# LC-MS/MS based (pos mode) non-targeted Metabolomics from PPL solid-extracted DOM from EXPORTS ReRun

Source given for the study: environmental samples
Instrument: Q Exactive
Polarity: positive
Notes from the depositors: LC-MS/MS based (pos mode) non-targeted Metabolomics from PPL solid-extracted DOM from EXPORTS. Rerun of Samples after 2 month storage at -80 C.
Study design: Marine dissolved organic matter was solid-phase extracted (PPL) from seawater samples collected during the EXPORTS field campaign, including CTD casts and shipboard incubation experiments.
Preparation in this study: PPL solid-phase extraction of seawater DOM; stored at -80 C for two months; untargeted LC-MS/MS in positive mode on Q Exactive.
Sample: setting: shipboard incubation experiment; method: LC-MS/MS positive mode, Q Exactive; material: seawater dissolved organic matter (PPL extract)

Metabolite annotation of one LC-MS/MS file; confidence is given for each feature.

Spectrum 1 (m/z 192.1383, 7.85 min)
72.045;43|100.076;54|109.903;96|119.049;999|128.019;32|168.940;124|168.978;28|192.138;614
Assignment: The ion is C12H18NO+. Class: Benzene and substituted derivatives.
Assigned peaks: m/z 72.045 C3H6NO+; m/z 100.076 C5H10NO+ loss of C7H8; m/z 119.049 C8H7O+ loss of C4H11N; m/z 192.138 precursor

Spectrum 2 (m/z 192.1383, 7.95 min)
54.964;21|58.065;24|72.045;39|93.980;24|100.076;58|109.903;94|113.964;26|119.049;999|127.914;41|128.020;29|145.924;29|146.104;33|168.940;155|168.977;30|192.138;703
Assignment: The ion is C12H18NO+. Class: Benzene and substituted derivatives.
Assigned peaks: m/z 100.076 C5H10NO+ loss of C7H8; m/z 119.049 C8H7O+ loss of C4H11N; m/z 192.138 precursor

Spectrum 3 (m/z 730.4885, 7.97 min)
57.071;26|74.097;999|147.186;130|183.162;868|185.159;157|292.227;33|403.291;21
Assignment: Unassigned.

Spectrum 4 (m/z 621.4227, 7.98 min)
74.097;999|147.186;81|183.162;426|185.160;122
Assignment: Not annotated.

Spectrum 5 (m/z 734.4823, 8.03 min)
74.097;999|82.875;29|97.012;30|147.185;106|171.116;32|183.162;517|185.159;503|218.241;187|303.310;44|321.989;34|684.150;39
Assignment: Not annotated.

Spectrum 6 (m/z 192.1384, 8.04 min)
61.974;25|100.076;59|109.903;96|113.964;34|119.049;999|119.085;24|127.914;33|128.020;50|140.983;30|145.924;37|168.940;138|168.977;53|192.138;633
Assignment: The ion is C12H18NO+. Class: Benzene and substituted derivatives.
Assigned peaks: m/z 100.076 C5H10NO+ loss of C7H8; m/z 119.049 C8H7O+ loss of C4H11N; m/z 192.138 precursor

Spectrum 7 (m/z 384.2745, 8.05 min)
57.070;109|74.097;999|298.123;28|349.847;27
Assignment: The ion is C21H38NO5+.
Assigned peaks: m/z 57.070 C4H9+; m/z 74.097 C4H12N+

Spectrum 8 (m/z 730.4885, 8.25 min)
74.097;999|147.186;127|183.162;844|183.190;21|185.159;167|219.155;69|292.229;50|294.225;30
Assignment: No confident match or formula.

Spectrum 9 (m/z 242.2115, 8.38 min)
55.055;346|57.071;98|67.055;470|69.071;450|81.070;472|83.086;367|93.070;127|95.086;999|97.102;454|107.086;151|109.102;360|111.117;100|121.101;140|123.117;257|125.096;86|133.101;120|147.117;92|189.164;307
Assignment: The ion is C14H28NO2+.
Assigned peaks: m/z 55.055 C4H7+; m/z 57.071 C4H9+; m/z 67.055 C5H7+; m/z 69.071 C5H9+; m/z 81.070 C6H9+; m/z 83.086 C6H11+; m/z 93.070 C7H9+; m/z 95.086 C7H11+; m/z 97.102 C7H13+; m/z 107.086 C8H11+; m/z 109.102 C8H13+; m/z 111.117 C8H15+; m/z 121.101 C9H13+; m/z 123.117 C9H15+; m/z 125.096 C8H13O+; m/z 133.101 C10H13+; m/z 147.117 C11H15+ loss of C3H13NO2; m/z 189.164 C14H21+ loss of 2 H2O + NH3

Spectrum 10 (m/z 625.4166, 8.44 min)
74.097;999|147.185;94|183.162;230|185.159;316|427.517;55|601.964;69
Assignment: Unassigned.

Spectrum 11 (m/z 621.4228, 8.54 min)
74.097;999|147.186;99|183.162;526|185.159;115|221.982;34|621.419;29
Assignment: No confident match or formula.

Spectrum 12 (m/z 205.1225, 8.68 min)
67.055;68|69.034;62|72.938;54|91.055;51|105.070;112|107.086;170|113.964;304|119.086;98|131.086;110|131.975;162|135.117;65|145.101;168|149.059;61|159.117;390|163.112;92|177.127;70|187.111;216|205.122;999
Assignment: The ion is C13H17O2+.
Assigned peaks: m/z 67.055 C5H7+; m/z 69.034 C4H5O+; m/z 91.055 C7H7+; m/z 105.070 C8H9+; m/z 107.086 C8H11+ loss of C5H6O2; m/z 119.086 C9H11+ loss of C4H6O2; m/z 131.086 C10H11+ loss of C3H6O2; m/z 135.117 C10H15+ loss of C3H2O2; m/z 145.101 C11H13+ loss of C2H4O2; m/z 159.117 C12H15+ loss of CH2O2; m/z 163.112 C11H15O+ loss of C2H2O; m/z 177.127 C12H17O+ loss of CO; m/z 205.122 precursor

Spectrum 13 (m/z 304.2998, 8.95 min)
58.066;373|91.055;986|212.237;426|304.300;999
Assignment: [M]+ of C21H38N: Benzododecinium, CCCCCCCCCCCC[N+](C)(C)Cc1ccccc1, or an isomer much like it. Class: Benzene and substituted derivatives.
Assigned peaks: m/z 58.066 C3H8N+; m/z 91.055 C7H7+; m/z 212.237 C14H30N+ loss of C7H8; m/z 304.300 precursor
Chance of each structure for C21H38N [M]+: 97% Benzododecinium, CCCCCCCCCCCC[N+](C)(C)Cc1ccccc1; 3% not listed

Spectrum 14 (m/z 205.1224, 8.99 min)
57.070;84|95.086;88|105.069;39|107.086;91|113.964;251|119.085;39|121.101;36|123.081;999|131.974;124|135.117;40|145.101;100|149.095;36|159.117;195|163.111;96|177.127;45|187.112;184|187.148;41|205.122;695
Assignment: The ion is C13H17O2+.
Assigned peaks: m/z 57.070 C4H9+; m/z 95.086 C7H11+; m/z 107.086 C8H11+ loss of C5H6O2; m/z 123.081 C8H11O+ loss of C5H6O; m/z 145.101 C11H13+ loss of C2H4O2; m/z 159.117 C12H15+ loss of CH2O2; m/z 163.111 C11H15O+ loss of C2H2O; m/z 177.127 C12H17O+ loss of CO; m/z 187.112 C13H15O+ loss of H2O; m/z 205.122 precursor

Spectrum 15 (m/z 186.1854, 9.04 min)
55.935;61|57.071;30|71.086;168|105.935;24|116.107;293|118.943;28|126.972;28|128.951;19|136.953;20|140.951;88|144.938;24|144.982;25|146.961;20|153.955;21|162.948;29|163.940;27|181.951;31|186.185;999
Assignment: Likely formula C11H23NO ([M+H]+, ion C11H24NO+).
Assigned peaks: m/z 57.071 C4H9+; m/z 71.086 C5H11+; m/z 116.107 C6H14NO+ loss of C5H10; m/z 186.185 precursor

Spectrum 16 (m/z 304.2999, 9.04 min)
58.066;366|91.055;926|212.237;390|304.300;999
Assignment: [M]+ of C21H38N: Benzododecinium, CCCCCCCCCCCC[N+](C)(C)Cc1ccccc1, or an isomer much like it. Class: Benzene and substituted derivatives.
Assigned peaks: m/z 58.066 C3H8N+; m/z 91.055 C7H7+; m/z 212.237 C14H30N+ loss of C7H8; m/z 304.300 precursor
Chance of each structure for C21H38N [M]+: 97% Benzododecinium, CCCCCCCCCCCC[N+](C)(C)Cc1ccccc1; 3% not listed

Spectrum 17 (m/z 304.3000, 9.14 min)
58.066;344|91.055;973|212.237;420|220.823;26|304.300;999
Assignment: [M]+ of C21H38N: Benzododecinium, CCCCCCCCCCCC[N+](C)(C)Cc1ccccc1, or an isomer much like it. Class: Benzene and substituted derivatives.
Assigned peaks: m/z 58.066 C3H8N+; m/z 91.055 C7H7+; m/z 212.237 C14H30N+ loss of C7H8; m/z 304.300 precursor
Chance of each structure for C21H38N [M]+: 97% Benzododecinium, CCCCCCCCCCCC[N+](C)(C)Cc1ccccc1; 3% not listed

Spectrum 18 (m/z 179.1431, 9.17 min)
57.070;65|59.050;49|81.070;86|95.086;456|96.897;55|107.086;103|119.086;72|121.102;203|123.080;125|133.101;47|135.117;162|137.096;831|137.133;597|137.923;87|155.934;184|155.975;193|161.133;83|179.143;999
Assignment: The ion is C12H19O+.
Assigned peaks: m/z 57.070 C4H9+; m/z 59.050 C3H7O+; m/z 81.070 C6H9+ loss of C6H10O; m/z 95.086 C7H11+ loss of C5H8O; m/z 107.086 C8H11+ loss of C4H8O; m/z 119.086 C9H11+ loss of C3H8O; m/z 121.102 C9H13+ loss of C3H6O; m/z 123.080 C8H11O+ loss of C4H8; m/z 133.101 C10H13+ loss of C2H6O; m/z 135.117 C10H15+ loss of C2H4O; m/z 137.096 C9H13O+ loss of C3H6; m/z 137.133 C10H17+ loss of C2H2O; m/z 161.133 C12H17+ loss of H2O; m/z 179.143 precursor

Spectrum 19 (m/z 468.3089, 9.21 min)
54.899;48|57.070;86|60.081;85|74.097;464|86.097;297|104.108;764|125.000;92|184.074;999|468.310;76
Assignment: Level 3: LPC 14:0 | C22H46NO7P | [M+H]+. The spectrum gives chain length, not branching or attachment site.
Assigned peaks: m/z 57.070 C4H9+; m/z 60.081 C3H10N+; m/z 74.097 C4H12N+; m/z 86.097 C5H12N+; m/z 104.108 C5H14NO+; m/z 125.000 C2H6O4P+; m/z 184.074 C5H15NO4P+; m/z 468.310 precursor

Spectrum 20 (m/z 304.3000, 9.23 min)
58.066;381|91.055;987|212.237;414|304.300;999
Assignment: [M]+ of C21H38N: Benzododecinium, CCCCCCCCCCCC[N+](C)(C)Cc1ccccc1, or an isomer much like it. Class: Benzene and substituted derivatives.
Assigned peaks: m/z 58.066 C3H8N+; m/z 91.055 C7H7+; m/z 212.237 C14H30N+ loss of C7H8; m/z 304.300 precursor
Chance of each structure for C21H38N [M]+: 97% Benzododecinium, CCCCCCCCCCCC[N+](C)(C)Cc1ccccc1; 3% not listed

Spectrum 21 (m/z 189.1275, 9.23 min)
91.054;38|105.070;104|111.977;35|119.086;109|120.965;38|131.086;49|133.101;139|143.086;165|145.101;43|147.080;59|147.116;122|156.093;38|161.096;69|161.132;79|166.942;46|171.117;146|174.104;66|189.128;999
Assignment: The ion is C13H17O+.
Assigned peaks: m/z 91.054 C7H7+ loss of C6H10O; m/z 105.070 C8H9+ loss of C5H8O; m/z 119.086 C9H11+ loss of C4H6O; m/z 131.086 C10H11+ loss of C3H6O; m/z 133.101 C10H13+ loss of C3H4O; m/z 143.086 C11H11+ loss of C2H6O; m/z 145.101 C11H13+ loss of C2H4O; m/z 147.080 C10H11O+ loss of C3H6; m/z 147.116 C11H15+ loss of C2H2O; m/z 156.093 C12H12+•; m/z 161.096 C11H13O+ loss of C2H4; m/z 161.132 C12H17+ loss of CO; m/z 171.117 C13H15+ loss of H2O; m/z 174.104 C12H14O+•; m/z 189.128 precursor

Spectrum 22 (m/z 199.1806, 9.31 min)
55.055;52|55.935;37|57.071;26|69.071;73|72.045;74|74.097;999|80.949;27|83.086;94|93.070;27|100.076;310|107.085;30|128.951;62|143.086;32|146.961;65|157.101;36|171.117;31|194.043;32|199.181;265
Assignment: Likely formula C11H22N2O ([M+H]+, ion C11H23N2O+). Class: Organic carbonic acids and derivatives.
Assigned peaks: m/z 55.055 C4H7+; m/z 69.071 C5H9+; m/z 72.045 C3H6NO+; m/z 74.097 C4H12N+; m/z 83.086 C6H11+; m/z 100.076 C5H10NO+ loss of C6H13N; m/z 199.181 precursor
Chance of each structure for C11H22N2O [M+H]+: 20% 3-cyclohexyl-1,1-diethylurea, CCN(CC)C(=O)NC1CCCCC1; 80% not listed

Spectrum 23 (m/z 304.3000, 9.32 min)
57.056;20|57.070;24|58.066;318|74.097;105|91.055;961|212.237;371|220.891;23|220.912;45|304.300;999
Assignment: [M]+ of C21H38N: Benzododecinium, CCCCCCCCCCCC[N+](C)(C)Cc1ccccc1, or an isomer much like it. Class: Benzene and substituted derivatives.
Assigned peaks: m/z 58.066 C3H8N+; m/z 74.097 C4H12N+; m/z 91.055 C7H7+; m/z 212.237 C14H30N+ loss of C7H8; m/z 304.300 precursor
Chance of each structure for C21H38N [M]+: 96% Benzododecinium, CCCCCCCCCCCC[N+](C)(C)Cc1ccccc1; 4% not listed

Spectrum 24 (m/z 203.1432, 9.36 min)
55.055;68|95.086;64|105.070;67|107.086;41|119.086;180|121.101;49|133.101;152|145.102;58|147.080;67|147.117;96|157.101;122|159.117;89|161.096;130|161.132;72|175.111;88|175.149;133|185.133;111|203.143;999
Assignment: The ion is C14H19O+.
Assigned peaks: m/z 55.055 C4H7+; m/z 95.086 C7H11+; m/z 105.070 C8H9+ loss of C6H10O; m/z 107.086 C8H11+ loss of C6H8O; m/z 119.086 C9H11+ loss of C5H8O; m/z 121.101 C9H13+ loss of C5H6O; m/z 133.101 C10H13+ loss of C4H6O; m/z 145.102 C11H13+ loss of C3H6O; m/z 147.080 C10H11O+ loss of C4H8; m/z 147.117 C11H15+ loss of C3H4O; m/z 157.101 C12H13+ loss of C2H6O; m/z 159.117 C12H15+ loss of C2H4O; m/z 161.096 C11H13O+ loss of C3H6; m/z 161.132 C12H17+ loss of C2H2O; m/z 175.111 C12H15O+ loss of C2H4; m/z 175.149 C13H19+ loss of CO; m/z 185.133 C14H17+ loss of H2O; m/z 203.143 precursor

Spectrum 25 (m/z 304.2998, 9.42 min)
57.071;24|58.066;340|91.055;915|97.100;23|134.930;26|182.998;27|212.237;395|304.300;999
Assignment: [M]+ of C21H38N: Benzododecinium, CCCCCCCCCCCC[N+](C)(C)Cc1ccccc1, or an isomer much like it. Class: Benzene and substituted derivatives.
Assigned peaks: m/z 58.066 C3H8N+; m/z 91.055 C7H7+; m/z 212.237 C14H30N+ loss of C7H8; m/z 304.300 precursor
Chance of each structure for C21H38N [M]+: 97% Benzododecinium, CCCCCCCCCCCC[N+](C)(C)Cc1ccccc1; 3% not listed

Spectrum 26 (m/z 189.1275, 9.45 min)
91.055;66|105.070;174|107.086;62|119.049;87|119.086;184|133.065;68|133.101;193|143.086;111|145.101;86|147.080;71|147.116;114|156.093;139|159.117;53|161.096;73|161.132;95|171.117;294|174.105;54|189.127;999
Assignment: The ion is C13H17O+.
Assigned peaks: m/z 91.055 C7H7+ loss of C6H10O; m/z 105.070 C8H9+ loss of C5H8O; m/z 107.086 C8H11+ loss of C5H6O; m/z 119.049 C8H7O+ loss of C5H10; m/z 119.086 C9H11+ loss of C4H6O; m/z 133.065 C9H9O+ loss of C4H8; m/z 133.101 C10H13+ loss of C3H4O; m/z 143.086 C11H11+ loss of C2H6O; m/z 145.101 C11H13+ loss of C2H4O; m/z 147.080 C10H11O+ loss of C3H6; m/z 147.116 C11H15+ loss of C2H2O; m/z 156.093 C12H12+•; m/z 159.117 C12H15+ loss of CH2O; m/z 161.096 C11H13O+ loss of C2H4; m/z 171.117 C13H15+ loss of H2O; m/z 174.105 C12H14O+•; m/z 189.127 precursor

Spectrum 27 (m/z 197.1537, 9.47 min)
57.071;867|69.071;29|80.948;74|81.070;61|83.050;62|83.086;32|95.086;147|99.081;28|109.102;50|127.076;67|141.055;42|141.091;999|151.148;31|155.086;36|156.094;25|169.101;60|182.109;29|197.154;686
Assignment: Likely formula C12H20O2 ([M+H]+, ion C12H21O2+).
Assigned peaks: m/z 57.071 C4H9+; m/z 81.070 C6H9+; m/z 83.050 C5H7O+; m/z 95.086 C7H11+; m/z 109.102 C8H13+ loss of C4H8O2; m/z 127.076 C7H11O2+ loss of C5H10; m/z 141.091 C8H13O2+ loss of C4H8; m/z 197.154 precursor

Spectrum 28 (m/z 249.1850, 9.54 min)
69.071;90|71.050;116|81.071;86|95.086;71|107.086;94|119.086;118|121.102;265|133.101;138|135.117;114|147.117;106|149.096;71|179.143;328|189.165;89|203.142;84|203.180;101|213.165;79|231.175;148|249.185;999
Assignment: The ion is C16H25O2+.
Assigned peaks: m/z 69.071 C5H9+; m/z 71.050 C4H7O+; m/z 81.071 C6H9+; m/z 95.086 C7H11+; m/z 107.086 C8H11+; m/z 119.086 C9H11+; m/z 121.102 C9H13+; m/z 133.101 C10H13+; m/z 135.117 C10H15+; m/z 147.117 C11H15+; m/z 149.096 C10H13O+; m/z 179.143 C12H19O+ loss of C4H6O; m/z 189.165 C14H21+ loss of C2H4O2; m/z 203.180 C15H23+ loss of CH2O2; m/z 213.165 C16H21+ loss of 2 H2O; m/z 231.175 C16H23O+ loss of H2O; m/z 249.185 precursor

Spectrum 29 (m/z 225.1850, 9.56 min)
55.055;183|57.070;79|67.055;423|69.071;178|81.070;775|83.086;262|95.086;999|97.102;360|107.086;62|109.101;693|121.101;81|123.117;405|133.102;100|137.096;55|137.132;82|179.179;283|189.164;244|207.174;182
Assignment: The ion is C14H25O2+.
Assigned peaks: m/z 55.055 C4H7+; m/z 57.070 C4H9+; m/z 67.055 C5H7+; m/z 69.071 C5H9+; m/z 81.070 C6H9+; m/z 83.086 C6H11+; m/z 95.086 C7H11+; m/z 97.102 C7H13+; m/z 107.086 C8H11+; m/z 109.101 C8H13+; m/z 121.101 C9H13+; m/z 123.117 C9H15+; m/z 137.096 C9H13O+ loss of C5H12O; m/z 137.132 C10H17+ loss of C4H8O2; m/z 179.179 C13H23+ loss of CH2O2; m/z 189.164 C14H21+ loss of 2 H2O; m/z 207.174 C14H23O+ loss of H2O
